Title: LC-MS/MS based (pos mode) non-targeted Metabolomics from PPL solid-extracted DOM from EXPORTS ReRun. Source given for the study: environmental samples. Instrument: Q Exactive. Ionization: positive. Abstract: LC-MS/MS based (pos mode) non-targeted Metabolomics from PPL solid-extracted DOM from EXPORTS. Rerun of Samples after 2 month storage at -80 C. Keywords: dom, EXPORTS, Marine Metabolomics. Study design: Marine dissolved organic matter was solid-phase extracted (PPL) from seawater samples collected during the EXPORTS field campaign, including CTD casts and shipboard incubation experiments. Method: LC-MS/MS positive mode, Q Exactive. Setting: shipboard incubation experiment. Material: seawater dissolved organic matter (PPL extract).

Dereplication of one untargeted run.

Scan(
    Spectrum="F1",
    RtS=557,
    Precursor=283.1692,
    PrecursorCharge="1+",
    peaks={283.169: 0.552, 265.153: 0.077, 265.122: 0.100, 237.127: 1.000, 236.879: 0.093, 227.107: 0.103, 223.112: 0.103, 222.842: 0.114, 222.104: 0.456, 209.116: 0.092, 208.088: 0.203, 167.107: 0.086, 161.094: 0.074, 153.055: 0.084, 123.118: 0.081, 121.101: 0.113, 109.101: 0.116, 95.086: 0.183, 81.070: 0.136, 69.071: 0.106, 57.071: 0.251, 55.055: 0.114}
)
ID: Tentative composition C19H23O2+.
Peak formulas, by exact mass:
  m/z 55.055 C4H7+
  m/z 57.071 C4H9+
  m/z 69.071 C5H9+
  m/z 81.070 C6H9+
  m/z 95.086 C7H11+
  m/z 109.101 C8H13+
  m/z 121.101 C9H13+
  m/z 123.118 C9H15+
  m/z 167.107 C10H15O2+
  m/z 208.088 C15H12O+•
  m/z 222.104 C16H14O+•
  m/z 223.112 C16H15O+ (C3H8O lost)
  m/z 227.107 C15H15O2+ (C4H8 lost)
  m/z 237.127 C17H17O+ (C2H6O lost)
  m/z 283.169 C19H23O2+ precursor

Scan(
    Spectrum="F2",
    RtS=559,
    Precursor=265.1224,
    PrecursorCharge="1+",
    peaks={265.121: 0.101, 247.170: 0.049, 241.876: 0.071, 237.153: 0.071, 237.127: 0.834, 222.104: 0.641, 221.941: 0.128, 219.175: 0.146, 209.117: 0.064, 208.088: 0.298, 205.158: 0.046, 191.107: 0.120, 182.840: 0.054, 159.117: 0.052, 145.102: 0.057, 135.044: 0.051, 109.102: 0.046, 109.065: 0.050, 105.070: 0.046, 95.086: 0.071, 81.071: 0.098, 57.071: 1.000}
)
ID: The ion is C18H17O2+.
Peak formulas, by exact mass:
  m/z 57.071 C4H9+
  m/z 81.071 C6H9+
  m/z 95.086 C7H11+
  m/z 105.070 C8H9+
  m/z 109.065 C7H9O+
  m/z 135.044 C8H7O2+
  m/z 145.102 C11H13+
  m/z 208.088 C15H12O+•
  m/z 222.104 C16H14O+•
  m/z 237.127 C17H17O+ (CO lost)
  m/z 265.121 C18H17O2+ precursor

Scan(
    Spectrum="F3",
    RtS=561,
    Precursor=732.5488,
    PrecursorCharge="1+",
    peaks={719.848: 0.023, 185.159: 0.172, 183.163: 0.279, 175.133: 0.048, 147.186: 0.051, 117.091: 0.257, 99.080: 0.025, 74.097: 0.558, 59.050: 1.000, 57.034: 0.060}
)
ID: The ion is C36H78NO13+. Likely class: Organooxygen compounds.
Peak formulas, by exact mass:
  m/z 57.034 C3H5O+
  m/z 59.050 C3H7O+
  m/z 117.091 C6H13O2+
  m/z 175.133 C9H19O3+

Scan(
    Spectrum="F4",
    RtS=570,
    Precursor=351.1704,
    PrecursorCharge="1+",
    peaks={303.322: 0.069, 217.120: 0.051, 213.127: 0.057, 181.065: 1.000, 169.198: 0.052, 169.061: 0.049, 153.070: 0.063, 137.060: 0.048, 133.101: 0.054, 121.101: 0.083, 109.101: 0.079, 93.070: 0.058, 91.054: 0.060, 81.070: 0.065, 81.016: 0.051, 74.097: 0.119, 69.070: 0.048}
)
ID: The ion is C21H23N2O3+.
Peak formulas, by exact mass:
  m/z 69.070 C5H9+
  m/z 74.097 C4H12N+
  m/z 81.070 C6H9+
  m/z 91.054 C7H7+
  m/z 93.070 C7H9+
  m/z 109.101 C8H13+
  m/z 121.101 C9H13+
  m/z 133.101 C10H13+
  m/z 137.060 C8H9O2+
  m/z 153.070 C12H9+
  m/z 169.061 C7H9N2O3+
  m/z 181.065 C13H9O+

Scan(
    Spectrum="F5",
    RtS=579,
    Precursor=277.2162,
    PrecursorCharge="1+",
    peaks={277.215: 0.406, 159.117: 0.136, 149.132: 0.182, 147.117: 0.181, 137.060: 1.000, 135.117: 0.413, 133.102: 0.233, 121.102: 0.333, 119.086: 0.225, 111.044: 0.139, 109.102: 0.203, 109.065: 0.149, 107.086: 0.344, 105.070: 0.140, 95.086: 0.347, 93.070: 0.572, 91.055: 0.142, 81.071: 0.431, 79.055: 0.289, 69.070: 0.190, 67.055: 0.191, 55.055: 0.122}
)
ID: The ion is C18H29O2+. Likely class: Fatty Acyls.
Peak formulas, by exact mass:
  m/z 55.055 C4H7+
  m/z 67.055 C5H7+
  m/z 69.070 C5H9+
  m/z 79.055 C6H7+
  m/z 81.071 C6H9+
  m/z 91.055 C7H7+
  m/z 93.070 C7H9+
  m/z 95.086 C7H11+
  m/z 105.070 C8H9+
  m/z 107.086 C8H11+
  m/z 109.065 C7H9O+
  m/z 109.102 C8H13+
  m/z 111.044 C6H7O2+
  m/z 119.086 C9H11+
  m/z 121.102 C9H13+
  m/z 133.102 C10H13+
  m/z 135.117 C10H15+
  m/z 137.060 C8H9O2+
  m/z 147.117 C11H15+
  m/z 149.132 C11H17+
  m/z 159.117 C12H15+
  m/z 277.215 C18H29O2+ precursor

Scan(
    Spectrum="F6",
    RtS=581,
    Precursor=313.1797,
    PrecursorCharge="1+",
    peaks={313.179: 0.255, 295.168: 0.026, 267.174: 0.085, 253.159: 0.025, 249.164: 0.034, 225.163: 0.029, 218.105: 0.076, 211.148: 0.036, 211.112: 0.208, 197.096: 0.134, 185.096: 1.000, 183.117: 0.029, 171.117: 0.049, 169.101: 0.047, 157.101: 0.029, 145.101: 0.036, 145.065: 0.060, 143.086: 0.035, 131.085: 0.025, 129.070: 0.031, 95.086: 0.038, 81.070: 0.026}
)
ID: The ion is C20H25O3+.
Peak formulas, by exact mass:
  m/z 145.065 C10H9O+
  m/z 169.101 C13H13+
  m/z 171.117 C13H15+
  m/z 185.096 C13H13O+
  m/z 197.096 C14H13O+
  m/z 211.112 C15H15O+
  m/z 313.179 C20H25O3+ precursor

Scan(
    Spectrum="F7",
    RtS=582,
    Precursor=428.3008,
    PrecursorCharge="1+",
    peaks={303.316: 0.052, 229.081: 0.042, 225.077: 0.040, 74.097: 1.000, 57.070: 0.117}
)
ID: The ion is C23H42NO6+.
Peak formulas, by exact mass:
  m/z 57.070 C4H9+
  m/z 74.097 C4H12N+

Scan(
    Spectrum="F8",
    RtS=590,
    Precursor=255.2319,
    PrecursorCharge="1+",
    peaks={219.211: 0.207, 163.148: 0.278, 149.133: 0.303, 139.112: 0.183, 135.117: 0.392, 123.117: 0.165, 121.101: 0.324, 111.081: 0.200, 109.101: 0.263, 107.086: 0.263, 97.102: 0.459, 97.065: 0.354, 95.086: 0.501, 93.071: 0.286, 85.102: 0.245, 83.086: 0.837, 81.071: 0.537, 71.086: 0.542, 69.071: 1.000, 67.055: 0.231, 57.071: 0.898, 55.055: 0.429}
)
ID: The ion is C16H31O2+. Likely class: Fatty Acyls.
Peak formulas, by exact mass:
  m/z 55.055 C4H7+
  m/z 57.071 C4H9+
  m/z 67.055 C5H7+
  m/z 69.071 C5H9+
  m/z 71.086 C5H11+
  m/z 81.071 C6H9+
  m/z 83.086 C6H11+
  m/z 85.102 C6H13+
  m/z 93.071 C7H9+
  m/z 95.086 C7H11+
  m/z 97.065 C6H9O+
  m/z 97.102 C7H13+
  m/z 107.086 C8H11+
  m/z 109.101 C8H13+
  m/z 111.081 C7H11O+
  m/z 121.101 C9H13+
  m/z 123.117 C9H15+
  m/z 135.117 C10H15+
  m/z 139.112 C9H15O+
  m/z 219.211 C16H27+ (2 H2O lost)

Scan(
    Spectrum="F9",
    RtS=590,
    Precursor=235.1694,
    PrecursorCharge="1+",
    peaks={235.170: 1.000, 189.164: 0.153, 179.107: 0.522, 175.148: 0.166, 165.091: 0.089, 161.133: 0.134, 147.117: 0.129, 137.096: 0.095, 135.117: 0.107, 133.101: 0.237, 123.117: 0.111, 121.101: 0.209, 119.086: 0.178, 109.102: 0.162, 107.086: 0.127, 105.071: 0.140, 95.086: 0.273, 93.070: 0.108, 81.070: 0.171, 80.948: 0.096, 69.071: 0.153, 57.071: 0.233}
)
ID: C15H23O2+; most likely C15H22O2 as [M+H]+. No structure assigned.
Possible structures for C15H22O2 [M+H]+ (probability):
  3,5-Ditert-butyl-4-hydroxybenzaldehyde, CC(C)(C)c1cc(C=O)cc(C(C)(C)C)c1O: 0.21
  3,5-Di-tert-butylsalicylaldehyde, CC(C)(C)c1cc(C=O)c(O)c(C(C)(C)C)c1: 0.13
  3,5-Di-tert-butylbenzoic acid, CC(C)(C)c1cc(C(=O)O)cc(C(C)(C)C)c1: 0.04
  other: 0.62
Peak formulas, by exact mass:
  m/z 57.071 C4H9+
  m/z 69.071 C5H9+
  m/z 81.070 C6H9+
  m/z 93.070 C7H9+
  m/z 95.086 C7H11+
  m/z 105.071 C8H9+
  m/z 107.086 C8H11+
  m/z 109.102 C8H13+
  m/z 119.086 C9H11+
  m/z 121.101 C9H13+
  m/z 123.117 C9H15+
  m/z 133.101 C10H13+
  m/z 135.117 C10H15+
  m/z 137.096 C9H13O+ (C6H10O lost)
  m/z 147.117 C11H15+ (C4H8O2 lost)
  m/z 161.133 C12H17+ (C3H6O2 lost)
  m/z 165.091 C10H13O2+ (C5H10 lost)
  m/z 175.148 C13H19+ (C2H4O2 lost)
  m/z 179.107 C11H15O2+ (C4H8 lost)
  m/z 189.164 C14H21+ (CH2O2 lost)
  m/z 235.170 C15H23O2+ precursor

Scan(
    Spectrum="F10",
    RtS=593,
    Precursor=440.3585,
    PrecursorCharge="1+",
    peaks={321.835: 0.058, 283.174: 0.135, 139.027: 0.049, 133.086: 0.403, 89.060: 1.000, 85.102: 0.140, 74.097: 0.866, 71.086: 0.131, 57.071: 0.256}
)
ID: The ion is C22H50NO7+. Likely class: Organooxygen compounds.
Peak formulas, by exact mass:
  m/z 57.071 C4H9+
  m/z 71.086 C5H11+
  m/z 85.102 C6H13+
  m/z 89.060 C4H9O2+
  m/z 133.086 C6H13O3+

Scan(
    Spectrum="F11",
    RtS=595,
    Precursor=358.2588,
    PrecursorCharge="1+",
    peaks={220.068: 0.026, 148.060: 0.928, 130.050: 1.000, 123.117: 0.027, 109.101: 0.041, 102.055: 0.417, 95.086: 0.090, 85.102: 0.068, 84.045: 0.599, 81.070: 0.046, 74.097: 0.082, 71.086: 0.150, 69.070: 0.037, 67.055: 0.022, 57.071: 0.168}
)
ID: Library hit: CCCCCCCCCCCCCC(=O)NC(CCC(=O)O)C(=O)O; C19H35NO5; [M+H]+. The spectrum does not place double bonds or branches.
Peak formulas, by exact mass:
  m/z 81.070 C6H9+
  m/z 84.045 C4H6NO+
  m/z 85.102 C6H13+
  m/z 95.086 C7H11+
  m/z 102.055 C4H8NO2+
  m/z 109.101 C8H13+
  m/z 123.117 C9H15+
  m/z 130.050 C5H8NO3+
  m/z 148.060 C5H10NO4+

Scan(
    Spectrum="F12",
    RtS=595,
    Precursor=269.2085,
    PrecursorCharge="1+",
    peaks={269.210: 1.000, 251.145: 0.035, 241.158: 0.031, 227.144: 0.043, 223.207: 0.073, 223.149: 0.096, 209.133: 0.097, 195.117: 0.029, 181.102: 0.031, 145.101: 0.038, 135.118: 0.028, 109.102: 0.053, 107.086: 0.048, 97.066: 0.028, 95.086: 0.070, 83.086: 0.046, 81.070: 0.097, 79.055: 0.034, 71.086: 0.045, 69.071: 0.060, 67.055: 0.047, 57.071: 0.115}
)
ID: C14H30NaO3+; most likely C14H30O3 as [M+Na]+. No structure assigned. Likely class: Organooxygen compounds. This ion alone may not settle the call.
Peak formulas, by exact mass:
  m/z 57.071 C4H9+
  m/z 67.055 C5H7+
  m/z 69.071 C5H9+
  m/z 71.086 C5H11+
  m/z 79.055 C6H7+
  m/z 81.070 C6H9+
  m/z 83.086 C6H11+
  m/z 95.086 C7H11+
  m/z 97.066 C6H9O+
  m/z 107.086 C8H11+
  m/z 109.102 C8H13+
  m/z 135.118 C10H15+
  m/z 269.210 C14H30NaO3+ precursor

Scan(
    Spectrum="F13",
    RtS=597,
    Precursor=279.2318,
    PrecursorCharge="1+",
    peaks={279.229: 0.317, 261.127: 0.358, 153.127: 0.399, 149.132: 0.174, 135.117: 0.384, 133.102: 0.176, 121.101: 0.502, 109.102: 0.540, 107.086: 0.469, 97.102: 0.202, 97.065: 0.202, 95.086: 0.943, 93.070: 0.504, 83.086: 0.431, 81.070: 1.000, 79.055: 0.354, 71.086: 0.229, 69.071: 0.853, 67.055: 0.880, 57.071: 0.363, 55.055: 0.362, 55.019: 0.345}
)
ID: The ion is C18H31O2+. Likely class: Fatty Acyls.
Peak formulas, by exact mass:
  m/z 55.019 C3H3O+
  m/z 55.055 C4H7+
  m/z 57.071 C4H9+
  m/z 67.055 C5H7+
  m/z 69.071 C5H9+
  m/z 71.086 C5H11+
  m/z 79.055 C6H7+
  m/z 81.070 C6H9+
  m/z 83.086 C6H11+
  m/z 93.070 C7H9+
  m/z 95.086 C7H11+
  m/z 97.065 C6H9O+
  m/z 97.102 C7H13+
  m/z 107.086 C8H11+
  m/z 109.102 C8H13+
  m/z 121.101 C9H13+
  m/z 133.102 C10H13+
  m/z 135.117 C10H15+
  m/z 149.132 C11H17+
  m/z 153.127 C10H17O+

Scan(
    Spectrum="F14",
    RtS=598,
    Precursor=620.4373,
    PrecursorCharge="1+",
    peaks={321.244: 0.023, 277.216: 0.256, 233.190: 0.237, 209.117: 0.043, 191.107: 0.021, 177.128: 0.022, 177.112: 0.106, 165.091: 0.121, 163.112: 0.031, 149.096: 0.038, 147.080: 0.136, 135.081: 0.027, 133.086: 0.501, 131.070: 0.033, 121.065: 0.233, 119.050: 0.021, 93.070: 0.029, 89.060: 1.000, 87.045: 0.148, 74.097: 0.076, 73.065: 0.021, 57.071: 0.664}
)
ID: C32H62NO10+; most likely C32H58O10 as [M+NH4]+. No structure assigned.
Possible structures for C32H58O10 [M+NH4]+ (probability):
  Igepal CA, CC(C)(C)CC(C)(C)c1ccc(OCCOCCOCCOCCOCCOCCOCCOCCOCCO)cc1: 0.48
  CCCCCCCCc1ccc(OCCOCCOCCOCCOCCOCCOCCOCCOCCO)cc1: 0.10
  other: 0.42
Peak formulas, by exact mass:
  m/z 57.071 C4H9+
  m/z 87.045 C4H7O2+
  m/z 89.060 C4H9O2+
  m/z 121.065 C8H9O+
  m/z 133.086 C6H13O3+
  m/z 147.080 C10H11O+
  m/z 165.091 C10H13O2+
  m/z 177.112 C8H17O4+
  m/z 209.117 C12H17O3+
  m/z 233.190 C16H25O+
  m/z 277.216 C18H29O2+

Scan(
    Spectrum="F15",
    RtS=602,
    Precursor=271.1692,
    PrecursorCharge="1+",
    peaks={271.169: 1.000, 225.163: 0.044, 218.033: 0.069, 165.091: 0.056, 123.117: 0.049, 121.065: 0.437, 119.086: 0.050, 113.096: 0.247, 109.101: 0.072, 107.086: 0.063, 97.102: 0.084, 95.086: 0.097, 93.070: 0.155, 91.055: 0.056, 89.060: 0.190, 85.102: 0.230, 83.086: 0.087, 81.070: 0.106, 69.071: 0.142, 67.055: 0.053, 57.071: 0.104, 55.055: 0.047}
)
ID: The ion is C18H23O2+.
Peak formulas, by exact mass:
  m/z 55.055 C4H7+
  m/z 57.071 C4H9+
  m/z 67.055 C5H7+
  m/z 69.071 C5H9+
  m/z 81.070 C6H9+
  m/z 83.086 C6H11+
  m/z 85.102 C6H13+
  m/z 91.055 C7H7+
  m/z 93.070 C7H9+
  m/z 95.086 C7H11+
  m/z 97.102 C7H13+
  m/z 107.086 C8H11+
  m/z 109.101 C8H13+
  m/z 113.096 C7H13O+
  m/z 119.086 C9H11+
  m/z 121.065 C8H9O+
  m/z 123.117 C9H15+
  m/z 165.091 C10H13O2+
  m/z 271.169 C18H23O2+ precursor

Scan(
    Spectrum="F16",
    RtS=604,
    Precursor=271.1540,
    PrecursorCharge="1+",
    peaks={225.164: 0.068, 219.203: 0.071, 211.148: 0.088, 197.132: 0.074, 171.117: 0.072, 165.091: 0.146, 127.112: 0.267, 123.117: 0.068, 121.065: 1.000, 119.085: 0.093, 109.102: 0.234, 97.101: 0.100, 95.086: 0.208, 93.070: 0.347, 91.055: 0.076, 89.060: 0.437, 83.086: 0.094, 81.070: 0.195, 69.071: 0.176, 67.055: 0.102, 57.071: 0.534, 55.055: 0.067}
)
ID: The ion is C14H23O5+. May be an in-source fragment.
Peak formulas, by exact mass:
  m/z 55.055 C4H7+
  m/z 57.071 C4H9+
  m/z 67.055 C5H7+
  m/z 69.071 C5H9+
  m/z 81.070 C6H9+
  m/z 83.086 C6H11+
  m/z 89.060 C4H9O2+
  m/z 91.055 C7H7+
  m/z 93.070 C7H9+
  m/z 95.086 C7H11+
  m/z 97.101 C7H13+
  m/z 109.102 C8H13+
  m/z 119.085 C9H11+
  m/z 121.065 C8H9O+
  m/z 123.117 C9H15+
  m/z 127.112 C8H15O+
  m/z 165.091 C10H13O2+
  m/z 171.117 C13H15+

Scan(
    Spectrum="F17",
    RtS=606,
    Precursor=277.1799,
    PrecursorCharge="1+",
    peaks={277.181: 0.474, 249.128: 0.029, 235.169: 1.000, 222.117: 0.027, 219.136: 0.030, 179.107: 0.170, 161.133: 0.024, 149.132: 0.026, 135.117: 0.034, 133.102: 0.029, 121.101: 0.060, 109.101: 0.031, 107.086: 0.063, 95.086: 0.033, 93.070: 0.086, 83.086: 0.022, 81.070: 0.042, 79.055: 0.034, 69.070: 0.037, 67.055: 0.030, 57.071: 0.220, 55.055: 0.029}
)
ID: The ion is C17H25O3+.
Peak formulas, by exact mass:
  m/z 57.071 C4H9+
  m/z 81.070 C6H9+
  m/z 93.070 C7H9+
  m/z 107.086 C8H11+
  m/z 121.101 C9H13+
  m/z 179.107 C11H15O2+ (C6H10O lost)
  m/z 235.169 C15H23O2+ (C2H2O lost)
  m/z 277.181 C17H25O3+ precursor

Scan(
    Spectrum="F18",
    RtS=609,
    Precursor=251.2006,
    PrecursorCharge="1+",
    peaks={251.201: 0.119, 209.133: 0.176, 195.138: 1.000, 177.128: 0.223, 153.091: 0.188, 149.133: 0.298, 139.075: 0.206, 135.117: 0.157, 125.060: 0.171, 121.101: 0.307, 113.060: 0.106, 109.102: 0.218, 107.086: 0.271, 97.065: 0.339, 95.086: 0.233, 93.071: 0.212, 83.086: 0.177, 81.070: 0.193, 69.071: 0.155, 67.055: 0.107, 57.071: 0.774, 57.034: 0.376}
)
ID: The ion is C16H27O2+.
Peak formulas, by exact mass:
  m/z 57.034 C3H5O+
  m/z 57.071 C4H9+
  m/z 67.055 C5H7+
  m/z 69.071 C5H9+
  m/z 81.070 C6H9+
  m/z 83.086 C6H11+
  m/z 93.071 C7H9+
  m/z 95.086 C7H11+
  m/z 97.065 C6H9O+
  m/z 107.086 C8H11+
  m/z 109.102 C8H13+
  m/z 113.060 C6H9O2+
  m/z 121.101 C9H13+
  m/z 125.060 C7H9O2+
  m/z 135.117 C10H15+
  m/z 139.075 C8H11O2+
  m/z 149.133 C11H17+
  m/z 153.091 C9H13O2+ (C7H14 lost)
  m/z 177.128 C12H17O+ (C4H10O lost)
  m/z 195.138 C12H19O2+ (C4H8 lost)
  m/z 251.201 C16H27O2+ precursor

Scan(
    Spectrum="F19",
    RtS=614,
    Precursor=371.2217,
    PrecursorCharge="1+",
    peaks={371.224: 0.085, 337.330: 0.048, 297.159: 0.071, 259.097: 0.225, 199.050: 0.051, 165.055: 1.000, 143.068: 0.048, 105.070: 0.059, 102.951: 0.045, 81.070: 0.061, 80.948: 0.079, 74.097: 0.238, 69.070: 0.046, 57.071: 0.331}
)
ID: C23H31O4+; most likely C23H30O4 as [M+H]+. No structure assigned.
Possible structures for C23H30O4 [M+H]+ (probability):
  COc1ccc(C(=O)c2cc(C(C)(C)C)c(O)c(C(C)(C)C)c2)cc1OC: 0.05
  COc1ccc(C(=O)Oc2ccc(C(C)(C)C)cc2C(C)(C)C)cc1OC (in silico): 0.04
  COc1ccc(OC)c(C(=O)c2cc(C(C)(C)C)c(O)c(C(C)(C)C)c2)c1 (in silico): 0.04
  COc1ccc(C(=O)Oc2ccc(C(C)(C)CC(C)(C)C)cc2)cc1OC (in silico): 0.03
  other: 0.84
Peak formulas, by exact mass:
  m/z 57.071 C4H9+
  m/z 69.070 C5H9+
  m/z 81.070 C6H9+
  m/z 105.070 C8H9+
  m/z 165.055 C9H9O3+
  m/z 259.097 C15H15O4+
  m/z 371.224 C23H31O4+ precursor

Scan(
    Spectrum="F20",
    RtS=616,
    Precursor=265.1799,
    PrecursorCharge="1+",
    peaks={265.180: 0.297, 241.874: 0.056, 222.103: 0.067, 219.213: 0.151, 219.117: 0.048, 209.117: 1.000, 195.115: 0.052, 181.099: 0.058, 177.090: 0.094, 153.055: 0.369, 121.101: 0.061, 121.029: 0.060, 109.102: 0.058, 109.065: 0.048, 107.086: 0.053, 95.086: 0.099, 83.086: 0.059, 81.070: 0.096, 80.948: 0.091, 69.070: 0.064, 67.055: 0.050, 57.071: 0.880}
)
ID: C16H25O3+; most likely C16H24O3 as [M+H]+. No structure assigned. Likely class: Benzene and substituted derivatives.
Possible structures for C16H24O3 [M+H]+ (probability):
  Methyl 3,5-di-tert-butyl-4-hydroxybenzoate, COC(=O)c1cc(C(C)(C)C)c(O)c(C(C)(C)C)c1: 0.52
  other: 0.48
Peak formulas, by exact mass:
  m/z 57.071 C4H9+
  m/z 67.055 C5H7+
  m/z 69.070 C5H9+
  m/z 81.070 C6H9+
  m/z 83.086 C6H11+
  m/z 95.086 C7H11+
  m/z 107.086 C8H11+
  m/z 109.065 C7H9O+
  m/z 109.102 C8H13+
  m/z 121.029 C7H5O2+
  m/z 121.101 C9H13+
  m/z 153.055 C8H9O3+
  m/z 209.117 C12H17O3+ (C4H8 lost)
  m/z 265.180 C16H25O3+ precursor
